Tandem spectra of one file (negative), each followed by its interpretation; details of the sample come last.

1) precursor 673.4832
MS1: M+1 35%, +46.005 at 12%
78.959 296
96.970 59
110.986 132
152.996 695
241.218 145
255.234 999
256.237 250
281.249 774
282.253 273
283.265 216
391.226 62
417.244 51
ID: [M-H]- of PA 16:0_18:1, C37H71O8P (rule-based lipid annotation). Elutes at 6.8 min. Energy setting: 30.
Fragment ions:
78.959 O3P-
96.970 H2O4P-
110.986 CH4O4P-
152.996 C3H6O5P-
241.218 C15H29O2-
255.234 C16H31O2-
281.249 C18H33O2-
283.265 C18H35O2-
391.226 C19H36O6P-
417.244 C21H38O6P-

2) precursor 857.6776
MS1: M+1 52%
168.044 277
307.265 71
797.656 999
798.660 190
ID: SM 42:2;O2, C47H93N2O6P, [M+HCOO]-; sphingomyelin by its class-specific fragments. Elutes at 6.7 min. Energy setting: 30.
Fragment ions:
168.044 C4H11NO4P-
307.265 C20H35O2-
797.656 C46H90N2O6P-

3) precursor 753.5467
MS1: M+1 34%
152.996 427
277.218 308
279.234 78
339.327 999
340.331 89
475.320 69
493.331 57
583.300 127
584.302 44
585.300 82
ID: Head-group and chain ions give phosphatidic acid: PA 18:3_22:0, C43H79O8P, [M-H]-. Elutes at 6.9 min. Energy setting: 30.
Fragment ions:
152.996 C3H6O5P-
277.218 C18H29O2-
279.234 C18H31O2-
339.327 C22H43O2-
475.320 C25H48O6P-
493.331 C25H50O7P-

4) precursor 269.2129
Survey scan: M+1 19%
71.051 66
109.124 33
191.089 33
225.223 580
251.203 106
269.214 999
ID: C16H29O3-; most likely C16H30O3 as [M-H]-. No structure assigned. Elutes at 6.7 min. Energy setting: 30.
Fragment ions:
71.051 C4H7O-
225.223 C15H29O-
251.203 C16H27O2-
269.214 precursor
Possible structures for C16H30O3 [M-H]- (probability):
16-oxohexadecanoic acid, O=CCCCCCCCCCCCCCCC(=O)O: 0.30
14-oxohexadecanoic acid, CCC(=O)CCCCCCCCCCCCC(=O)O: 0.09
10-keto palmitic acid, CCCCCCC(=O)CCCCCCCCC(=O)O: 0.05
11-Oxohexadecanoic acid, CCCCCC(=O)CCCCCCCCCC(=O)O: 0.03
other: 0.53

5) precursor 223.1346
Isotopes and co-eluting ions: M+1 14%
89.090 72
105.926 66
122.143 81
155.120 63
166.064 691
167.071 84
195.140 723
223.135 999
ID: C13H19O3-; most likely C13H20O3 as [M-H]-. No structure assigned. Elutes at 5.6 min. Energy setting: 30.
Fragment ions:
166.064 C9H10O3-•
167.071 C9H11O3-
195.140 C12H19O2-
223.135 precursor

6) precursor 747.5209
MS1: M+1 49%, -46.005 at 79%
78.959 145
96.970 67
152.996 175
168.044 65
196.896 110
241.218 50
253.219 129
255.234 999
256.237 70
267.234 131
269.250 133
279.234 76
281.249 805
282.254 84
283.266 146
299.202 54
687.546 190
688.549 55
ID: phosphatidylglycerol (or its isomer BMP); PG 16:0_18:1; C40H77O10P; [M-H]-. Elutes at 6.9 min. Energy setting: 30.
Fragment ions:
78.959 O3P-
96.970 H2O4P-
152.996 C3H6O5P-
241.218 C15H29O2-
253.219 C16H29O2-
255.234 C16H31O2-
267.234 C17H31O2-
269.250 C17H33O2-
279.234 C18H31O2-
281.249 C18H33O2-
283.266 C18H35O2-
299.202 C20H27O2-

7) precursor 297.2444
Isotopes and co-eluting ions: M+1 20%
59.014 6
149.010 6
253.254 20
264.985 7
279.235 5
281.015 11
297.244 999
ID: C18H33O3-; most likely C18H34O3 as [M-H]-. No structure assigned. Likely class: Fatty Acyls. Elutes at 6.9 min. Energy setting: 30.
Fragment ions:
59.014 C2H3O2-
253.254 C17H33O-
279.235 C18H31O2-
297.244 precursor
Possible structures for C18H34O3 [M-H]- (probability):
12-Oxooctadecanoic acid, CCCCCCC(=O)CCCCCCCCCCC(=O)O: 0.17
18-oxooctadecanoic acid, O=CCCCCCCCCCCCCCCCCC(=O)O: 0.10
17-Oxo-octadecanoic acid, CC(=O)CCCCCCCCCCCCCCCC(=O)O: 0.08
10-Oxooctadecanoic acid, CCCCCCCCC(=O)CCCCCCCCC(=O)O: 0.07
13-oxo-octadecanoic acid, CCCCCC(=O)CCCCCCCCCCCC(=O)O: 0.04
other: 0.54

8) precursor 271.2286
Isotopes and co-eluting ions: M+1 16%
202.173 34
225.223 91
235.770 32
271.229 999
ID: The ion is C16H31O3-. Likely class: Fatty Acyls. Elutes at 6.0 min. Energy setting: 30.
Fragment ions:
202.173 C15H22-•
225.223 C15H29O-
271.229 precursor

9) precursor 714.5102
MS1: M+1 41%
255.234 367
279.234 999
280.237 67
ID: phosphatidylethanolamine; PE 16:0_18:2; C39H74NO8P; [M-H]-. Elutes at 6.3 min. Energy setting: 30.
Fragment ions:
255.234 C16H31O2-
279.234 C18H31O2-

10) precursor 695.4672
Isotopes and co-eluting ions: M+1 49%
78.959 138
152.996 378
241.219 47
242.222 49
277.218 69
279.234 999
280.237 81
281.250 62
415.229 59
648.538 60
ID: phosphatidic acid; PA 18:2_18:2; C39H69O8P; [M-H]-. Elutes at 6.9 min. Energy setting: 30.
Fragment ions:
78.959 O3P-
152.996 C3H6O5P-
241.219 C15H29O2-
277.218 C18H29O2-
279.234 C18H31O2-
281.250 C18H33O2-

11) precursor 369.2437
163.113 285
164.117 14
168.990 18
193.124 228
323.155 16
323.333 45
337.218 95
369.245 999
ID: C24H33O3-; most likely C24H34O3 as [M-H]-. No structure assigned. Likely class: Benzene and substituted derivatives. Elutes at 7.1 min. Energy setting: 30.
Fragment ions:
163.113 C11H15O-
193.124 C12H17O2-
337.218 C23H29O2-
369.245 precursor

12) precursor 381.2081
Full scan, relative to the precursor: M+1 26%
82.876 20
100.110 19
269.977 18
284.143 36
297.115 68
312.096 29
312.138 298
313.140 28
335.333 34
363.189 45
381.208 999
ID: The ion is C24H29O4-. May be an in-source fragment. Elutes at 7.1 min. Energy setting: 30.
Fragment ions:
284.143 C18H20O3-•
297.115 C18H17O4-
312.138 C19H20O4-•
381.208 precursor

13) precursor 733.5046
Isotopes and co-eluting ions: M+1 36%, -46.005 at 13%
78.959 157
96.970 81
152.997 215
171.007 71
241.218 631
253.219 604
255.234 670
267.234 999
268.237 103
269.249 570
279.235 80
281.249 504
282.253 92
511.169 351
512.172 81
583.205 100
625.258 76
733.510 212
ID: Fragments are those of a phosphatidylglycerol (or its isomer BMP). Mass fits PG 33:1, C39H75O10P, as [M-H]-. Elutes at 6.9 min. Energy setting: 30.
Fragment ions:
78.959 O3P-
96.970 H2O4P-
152.997 C3H6O5P-
171.007 C3H8O6P-
241.218 C15H29O2-
253.219 C16H29O2-
255.234 C16H31O2-
267.234 C17H31O2-
269.249 C17H33O2-
279.235 C18H31O2-
281.249 C18H33O2-
733.510 precursor

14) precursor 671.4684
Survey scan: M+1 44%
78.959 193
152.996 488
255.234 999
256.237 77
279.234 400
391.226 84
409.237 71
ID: Lipid: PA 16:0_18:2 (C37H69O8P, [M-H]-). Elutes at 7.0 min. Energy setting: 30.
Fragment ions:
78.959 O3P-
152.996 C3H6O5P-
255.234 C16H31O2-
279.234 C18H31O2-
391.226 C19H36O6P-
409.237 C19H38O7P-

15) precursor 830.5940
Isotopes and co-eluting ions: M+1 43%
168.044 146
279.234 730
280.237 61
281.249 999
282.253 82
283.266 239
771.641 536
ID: C45H85NO10P-; most likely C44H84NO8P as [M+HCOO]-. No structure assigned. Likely class: Glycerophospholipids. Elutes at 6.8 min. Energy setting: 30.
Fragment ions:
168.044 C4H11NO4P-
279.234 C18H31O2-
281.249 C18H33O2-
283.266 C18H35O2-

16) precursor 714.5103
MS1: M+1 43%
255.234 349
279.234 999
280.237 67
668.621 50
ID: [M-H]- of PE 16:0_18:2, C39H74NO8P (rule-based lipid annotation). Elutes at 6.8 min. Energy setting: 30.
Fragment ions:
255.234 C16H31O2-
279.234 C18H31O2-

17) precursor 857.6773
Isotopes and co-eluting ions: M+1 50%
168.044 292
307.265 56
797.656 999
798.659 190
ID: Level 3: SM 42:2;O2 | C47H93N2O6P | [M+HCOO]-. Elutes at 6.3 min. Energy setting: 30.
Fragment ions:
168.044 C4H11NO4P-
307.265 C20H35O2-
797.656 C46H90N2O6P-

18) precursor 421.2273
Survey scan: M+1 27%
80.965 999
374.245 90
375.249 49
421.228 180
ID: C20H37O7S-; most likely C20H38O7S as [M-H]-. No structure assigned. Likely class: Fatty Acyls. Elutes at 5.8 min. Energy setting: 30.
Fragment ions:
80.965 HO3S-
421.228 precursor
Possible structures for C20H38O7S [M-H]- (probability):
Docusate, CCCCC(CC)COC(=O)CC(C(=O)OCC(CC)CCCC)S(=O)(=O)O: 0.30
1,4-dioctoxy-1,4-dioxobutane-2-sulfonic acid, CCCCCCCCOC(=O)CC(C(=O)OCCCCCCCC)S(=O)(=O)O: 0.11
CC(COC(=O)CC(C(=O)OCC(C)CC(C)(C)C)S(=O)(=O)O)CC(C)(C)C: 0.08
2,3-bis(2-ethylhexyl)-2-sulfobutanedioic acid, CCCCC(CC)CC(C(=O)O)C(CC(CC)CCCC)(C(=O)O)S(=O)(=O)O: 0.07
1,4-di(octan-4-yloxy)-1,4-dioxobutane-2-sulfonic acid, CCCCC(CCC)OC(=O)CC(C(=O)OC(CCC)CCCC)S(=O)(=O)O: 0.05
other: 0.39

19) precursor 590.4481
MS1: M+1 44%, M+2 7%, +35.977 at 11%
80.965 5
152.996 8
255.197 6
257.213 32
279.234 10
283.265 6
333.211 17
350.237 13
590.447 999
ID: The ion is C32H64NO6S-. Likely class: Fatty Acyls. Elutes at 7.0 min. Energy setting: 30.
Fragment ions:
80.965 HO3S-
255.197 C15H27O3-
257.213 C15H29O3-
279.234 C18H31O2-
283.265 C18H35O2-
333.211 C17H33O4S-
350.237 C17H36NO4S-
590.447 precursor

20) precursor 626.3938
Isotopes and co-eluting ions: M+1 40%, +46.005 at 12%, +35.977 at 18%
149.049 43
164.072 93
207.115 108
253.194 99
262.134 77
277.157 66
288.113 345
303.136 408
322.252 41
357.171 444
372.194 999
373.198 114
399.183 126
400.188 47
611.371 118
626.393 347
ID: C34H52N5O6-; most likely C34H53N5O6 as [M-H]-. No structure assigned. Likely class: Carboxylic acids and derivatives. Elutes at 6.4 min. Energy setting: 30.
Fragment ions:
164.072 C9H10NO2-
207.115 C11H15N2O2-
253.194 C14H25N2O2-
277.157 C15H21N2O3-
288.113 C15H16N2O4-•
303.136 C16H19N2O4-
372.194 C20H26N3O4-
399.183 C23H27O6-
611.371 C33H49N5O6-•
626.393 precursor

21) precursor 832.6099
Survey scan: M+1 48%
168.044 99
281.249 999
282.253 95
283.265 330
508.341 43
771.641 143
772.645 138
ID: [M+HCOO]- of PC 36:1, C44H86NO8P. Elutes at 6.4 min. Energy setting: 30.
Fragment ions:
168.044 C4H11NO4P-
281.249 C18H33O2-
283.265 C18H35O2-
508.341 C25H51NO7P-

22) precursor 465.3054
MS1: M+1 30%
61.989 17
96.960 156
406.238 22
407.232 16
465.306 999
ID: The ion is C27H45O4S-. Likely class: Steroids and steroid derivatives. Elutes at 6.7 min. Energy setting: 30.
Fragment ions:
96.960 HO4S-
465.306 precursor

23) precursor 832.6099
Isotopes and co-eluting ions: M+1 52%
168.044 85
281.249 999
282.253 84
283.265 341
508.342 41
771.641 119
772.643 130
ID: [M+HCOO]- of PC 36:1, C44H86NO8P. Elutes at 6.8 min. Energy setting: 30.
Fragment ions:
168.044 C4H11NO4P-
281.249 C18H33O2-
283.265 C18H35O2-
508.342 C25H51NO7P-

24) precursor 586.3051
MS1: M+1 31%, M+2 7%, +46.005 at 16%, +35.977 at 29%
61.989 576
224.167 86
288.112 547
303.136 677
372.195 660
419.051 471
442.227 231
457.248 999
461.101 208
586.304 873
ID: The ion is C33H40N5O5-. Likely class: Carboxylic acids and derivatives. Elutes at 6.0 min. Energy setting: 30.
Fragment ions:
224.167 C13H22NO2-
288.112 C15H16N2O4-•
303.136 C16H19N2O4-
442.227 C26H28N5O2-
457.248 C24H33N4O5-
586.304 precursor

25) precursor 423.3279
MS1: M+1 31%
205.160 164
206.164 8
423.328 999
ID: C29H43O2-; most likely C29H44O2 as [M-H]-. No structure assigned. Likely class: Benzene and substituted derivatives. Elutes at 7.1 min. Energy setting: 30.
Fragment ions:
205.160 C14H21O-
423.328 precursor
Possible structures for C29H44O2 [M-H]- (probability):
CC(C)(C)c1cc(Cc2cc(C(C)(C)C)cc(C(C)(C)C)c2O)c(O)c(C(C)(C)C)c1: 0.21
Antioxidant 702, CC(C)(C)c1cc(Cc2cc(C(C)(C)C)c(O)c(C(C)(C)C)c2)cc(C(C)(C)C)c1O: 0.08
CC(C)(C)CC(C)(C)c1ccc(O)c(Cc2cc(C(C)(C)CC(C)(C)C)ccc2O)c1: 0.08
CC(C)(C)c1cc(O)c(Cc2c(O)cc(C(C)(C)C)cc2C(C)(C)C)c(C(C)(C)C)c1: 0.04
other: 0.59

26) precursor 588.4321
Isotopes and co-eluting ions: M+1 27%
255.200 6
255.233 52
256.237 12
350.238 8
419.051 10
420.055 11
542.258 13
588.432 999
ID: C32H62NO6S-; most likely C32H63NO6S as [M-H]-. No structure assigned. Likely class: Fatty Acyls. Elutes at 6.9 min. Energy setting: 30.
Fragment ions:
255.200 C18H25N-•
255.233 C16H31O2-
350.238 C17H36NO4S-
588.432 precursor
Possible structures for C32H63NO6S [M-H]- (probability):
CC(C)CCCCCCCCCCCC(O)C(CS(=O)(=O)O)NC(=O)C(=O)CCCCCCCCCCC(C)C: 0.30
CCCCCC=CCCCCCCC(O)C(=O)NC(CS(=O)(=O)O)C(O)CCCCCCCCCCCCCC: 0.27
other: 0.43

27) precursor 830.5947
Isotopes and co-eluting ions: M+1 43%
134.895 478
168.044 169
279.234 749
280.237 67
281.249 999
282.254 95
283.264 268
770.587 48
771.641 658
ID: C45H85NO10P-; most likely C44H84NO8P as [M+HCOO]-. No structure assigned. Likely class: Glycerophospholipids. Elutes at 6.3 min. Energy setting: 30.
Fragment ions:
168.044 C4H11NO4P-
279.234 C18H31O2-
281.249 C18H33O2-
283.264 C18H35O2-

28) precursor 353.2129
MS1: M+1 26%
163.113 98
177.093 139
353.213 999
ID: C23H29O3-; most likely C23H30O3 as [M-H]-. No structure assigned. Likely class: Benzene and substituted derivatives. Elutes at 6.6 min. Energy setting: 30.
Fragment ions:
163.113 C11H15O-
177.093 C11H13O2-
353.213 precursor
Possible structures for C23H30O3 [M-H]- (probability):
Cc1cc(Cc2cc(C)cc(C(C)(C)C=O)c2O)c(O)c(C(C)(C)C)c1 (in silico): 0.10
Cc1cc(C(C)(C)C)cc(Cc2cc(C(C)(C)C)cc(C=O)c2O)c1O: 0.09
Cc1cc(Cc2cc(C=O)cc(C(C)(C)C)c2O)c(O)c(C(C)(C)C)c1 (in silico): 0.04
bis(3-tert-butyl-2-hydroxy-5-methylphenyl)methanone, Cc1cc(C(=O)c2cc(C)cc(C(C)(C)C)c2O)c(O)c(C(C)(C)C)c1: 0.03
other: 0.74

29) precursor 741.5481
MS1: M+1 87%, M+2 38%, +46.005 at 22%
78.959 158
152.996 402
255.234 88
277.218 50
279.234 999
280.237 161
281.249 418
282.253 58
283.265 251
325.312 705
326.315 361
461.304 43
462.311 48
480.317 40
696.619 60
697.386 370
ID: Head-group and chain ions give phosphatidic acid: PA 18:2_21:0, C42H79O8P, [M-H]-. Elutes at 6.9 min. Energy setting: 30.
Fragment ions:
78.959 O3P-
152.996 C3H6O5P-
255.234 C16H31O2-
277.218 C18H29O2-
279.234 C18H31O2-
281.249 C18H33O2-
283.265 C18H35O2-
325.312 C21H41O2-
461.304 C24H46O6P-

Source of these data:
Species: Acinetobacter johnsonii
MS platform: Thermo Orbitrap Exploris 120
Study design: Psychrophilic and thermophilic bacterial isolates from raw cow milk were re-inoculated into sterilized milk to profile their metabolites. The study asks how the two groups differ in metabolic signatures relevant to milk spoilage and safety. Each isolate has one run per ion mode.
Treatment: psychrophilic isolate inoculated, 6.5 C for 10 days
Method: negative ion mode
Material: sterilized milk culture
Strain: isolate F22
Group: psychrophile
Data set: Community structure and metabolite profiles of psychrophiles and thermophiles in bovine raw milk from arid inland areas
